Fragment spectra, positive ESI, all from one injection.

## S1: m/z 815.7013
BIG PEAKS [above 40% of base peak]: 184.0778 [C12H10NO+] | MID-SIZE PEAKS [10-40%]: 86.1037 125.0054 | SMALL PEAKS [below 10%]: 185.0804
Assignment: C47H96N2O6P+; most likely C47H95N2O6P as [M+H]+. No structure assigned. Likely class: Sphingolipids. RT = 3.8 min

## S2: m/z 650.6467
BIG PEAKS [above 40% of base peak]: 82.0726 236.2399 [C16H30N+] 264.2713 [C18H34N+] | MID-SIZE PEAKS [10-40%]: 96.0890 250.2600 265.2764 282.2819 [C18H36NO+] | SMALL PEAKS [below 10%]: 79.0635 81.0774 95.0900
Assignment: Level 3: Cer 42:1;O2 | C42H83NO3 | [M+H]+. Only the total of carbons and double bonds is known. RT = 7.6 min

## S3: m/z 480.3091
BIG PEAKS [above 40% of base peak]: 95.0938 339.2906 [C21H39O3+] | MID-SIZE PEAKS [10-40%]: 79.0595 83.0927 93.0666 308.2989 [C20H38NO+] 309.3048 337.2760 [C21H37O3+] 357.3492 414.0998
Assignment: LPE 18:1, C23H46NO7P, [M+H]+; lysophosphatidylethanolamine by its class-specific fragments. RT = 8.8 min

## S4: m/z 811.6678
BIG PEAKS [above 40% of base peak]: 184.0777 [C12H10NO+] | MID-SIZE PEAKS [10-40%]: 86.1038 125.0057 | SMALL PEAKS [below 10%]: 185.0810
Assignment: C47H92N2O6P+; most likely C47H91N2O6P as [M+H]+. No structure assigned. Likely class: Sphingolipids. RT = 4.0 min

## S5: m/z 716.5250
BIG PEAKS [above 40% of base peak]: 184.0776 [C12H10NO+] 575.5047 [C37H67O4+] | MID-SIZE PEAKS [10-40%]: 81.0764 86.1040 95.0934 125.0064 576.5067 | SMALL PEAKS [below 10%]: 83.0932 85.1084 97.1068
Assignment: Composition C39H75NO8P+; not identified further. Likely class: Glycerophospholipids. RT = 5.6 min

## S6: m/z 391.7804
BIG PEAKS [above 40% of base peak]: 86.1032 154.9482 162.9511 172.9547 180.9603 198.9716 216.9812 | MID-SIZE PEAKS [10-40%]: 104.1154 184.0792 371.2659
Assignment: Not annotated. RT = 5.0 min

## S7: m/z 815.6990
BIG PEAKS [above 40% of base peak]: 184.0780 [C12H10NO+] | MID-SIZE PEAKS [10-40%]: 86.1039 125.0058 | SMALL PEAKS [below 10%]: 185.0805
Assignment: C47H96N2O6P+; most likely C47H95N2O6P as [M+H]+. No structure assigned. Likely class: Sphingolipids. RT = 3.7 min

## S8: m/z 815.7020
BIG PEAKS [above 40% of base peak]: 184.0780 [C12H10NO+] | MID-SIZE PEAKS [10-40%]: 86.1039 125.0053 | SMALL PEAKS [below 10%]: 104.1131 185.0808
Assignment: C47H96N2O6P+; most likely C47H95N2O6P as [M+H]+. No structure assigned. Likely class: Sphingolipids. RT = 4.0 min

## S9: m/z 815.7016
BIG PEAKS [above 40% of base peak]: 184.0777 [C12H10NO+] | MID-SIZE PEAKS [10-40%]: 86.1038 125.0055 | SMALL PEAKS [below 10%]: 185.0811
Assignment: C47H96N2O6P+; most likely C47H95N2O6P as [M+H]+. No structure assigned. Likely class: Sphingolipids. RT = 3.7 min

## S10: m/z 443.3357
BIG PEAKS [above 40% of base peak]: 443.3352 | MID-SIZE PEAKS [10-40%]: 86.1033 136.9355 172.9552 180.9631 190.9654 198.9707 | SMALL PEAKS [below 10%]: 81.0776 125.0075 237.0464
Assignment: Unassigned. RT = 3.6 min

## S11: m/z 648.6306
BIG PEAKS [above 40% of base peak]: 264.2720 [C18H34N+] | MID-SIZE PEAKS [10-40%]: 82.0730 262.2544 [C18H32N+] 265.2728 282.2817 [C18H36NO+] | SMALL PEAKS [below 10%]: 81.0758 93.0763 95.0913 96.0874 645.6057
Assignment: Cer 18:1;O2/24:1, C42H81NO3, [M+H]+; ceramide by its class-specific fragments. RT = 7.3 min

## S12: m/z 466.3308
BIG PEAKS [above 40% of base peak]: 294.3185 [C20H40N+] | MID-SIZE PEAKS [10-40%]: 84.0891 98.9908 155.0183 292.3027 [C20H38N+] 295.3213 312.3301 [C20H42NO+] 466.3291 [C23H49NO6P+ (precursor)] | SMALL PEAKS [below 10%]: 81.0772 313.3263
Assignment: Composition C23H49NO6P+; not identified further. Likely class: Glycerophospholipids. RT = 3.4 min

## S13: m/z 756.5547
BIG PEAKS [above 40% of base peak]: 184.0779 [C12H10NO+] | MID-SIZE PEAKS [10-40%]: 86.1039 125.0061 | SMALL PEAKS [below 10%]: 185.0812
Assignment: C42H79NO8P+; most likely C42H78NO8P as [M+H]+. No structure assigned. Likely class: Glycerophospholipids. RT = 5.2 min

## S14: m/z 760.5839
BIG PEAKS [above 40% of base peak]: 184.0774 [C12H10NO+] | MID-SIZE PEAKS [10-40%]: 86.1038 125.0055 | SMALL PEAKS [below 10%]: 185.0814
Assignment: C42H83NO8P+; most likely C42H82NO8P as [M+H]+. No structure assigned. Likely class: Glycerophospholipids. RT = 4.3 min

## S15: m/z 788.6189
BIG PEAKS [above 40% of base peak]: 184.0777 [C12H10NO+] | MID-SIZE PEAKS [10-40%]: 86.1036 125.0048 | SMALL PEAKS [below 10%]: 98.9895 104.1129 185.0807
Assignment: C44H87NO8P+; most likely C44H86NO8P as [M+H]+. No structure assigned. Likely class: Glycerophospholipids. RT = 3.4 min

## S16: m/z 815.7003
BIG PEAKS [above 40% of base peak]: 184.0777 [C12H10NO+] | MID-SIZE PEAKS [10-40%]: 86.1040 125.0055 | SMALL PEAKS [below 10%]: 185.0812
Assignment: C47H96N2O6P+; most likely C47H95N2O6P as [M+H]+. No structure assigned. Likely class: Sphingolipids. RT = 3.7 min

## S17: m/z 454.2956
BIG PEAKS [above 40% of base peak]: 313.2762 [C19H37O3+] | MID-SIZE PEAKS [10-40%]: 98.9908 282.2830 [C18H36NO+] 314.2812 454.2943 [C21H45NO7P+ (precursor)] | SMALL PEAKS [below 10%]: 85.1102 172.9579 173.0257 311.2630 436.2877 [C21H43NO6P+]
Assignment: Tentative: LPE 16:0 (C21H44NO7P, [M+H]+). (lysophosphatidylethanolamine). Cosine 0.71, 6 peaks. RT = 3.0 min

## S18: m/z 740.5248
BIG PEAKS [above 40% of base peak]: 184.0778 [C12H10NO+] | MID-SIZE PEAKS [10-40%]: 81.0768 86.1038 125.0063 599.5022 | SMALL PEAKS [below 10%]: 79.0622 93.0772 95.0916 185.0815 600.5064
Assignment: Composition C41H75NO8P+; not identified further. Likely class: Glycerophospholipids. RT = 5.3 min

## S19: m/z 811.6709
BIG PEAKS [above 40% of base peak]: 184.0777 [C12H10NO+] | MID-SIZE PEAKS [10-40%]: 86.1041 125.0062 | SMALL PEAKS [below 10%]: 104.1137 146.9862 185.0801
Assignment: C47H92N2O6P+; most likely C47H91N2O6P as [M+H]+. No structure assigned. Likely class: Sphingolipids. RT = 4.0 min

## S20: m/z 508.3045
BIG PEAKS [above 40% of base peak]: 86.1032 104.1138 125.0045 184.0777 [C12H10NO+] 367.2864 [C22H39O4+] | MID-SIZE PEAKS [10-40%]: 81.0772 98.9919 172.9559 368.2888 | SMALL PEAKS [below 10%]: 154.9451
Assignment: Composition C24H47NO8P+; not identified further. Likely class: Glycerophospholipids. RT = 3.2 min

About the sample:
Species: Mus musculus
MS platform: impact
Sample metadata: extract: organic (dichloromethane:methanol 3:1); time: 8 weeks post-infection; material: ear tissue, lesion site or matched center; treatment: uninfected control
Data set: Leishmania major ear infection Apr 2017
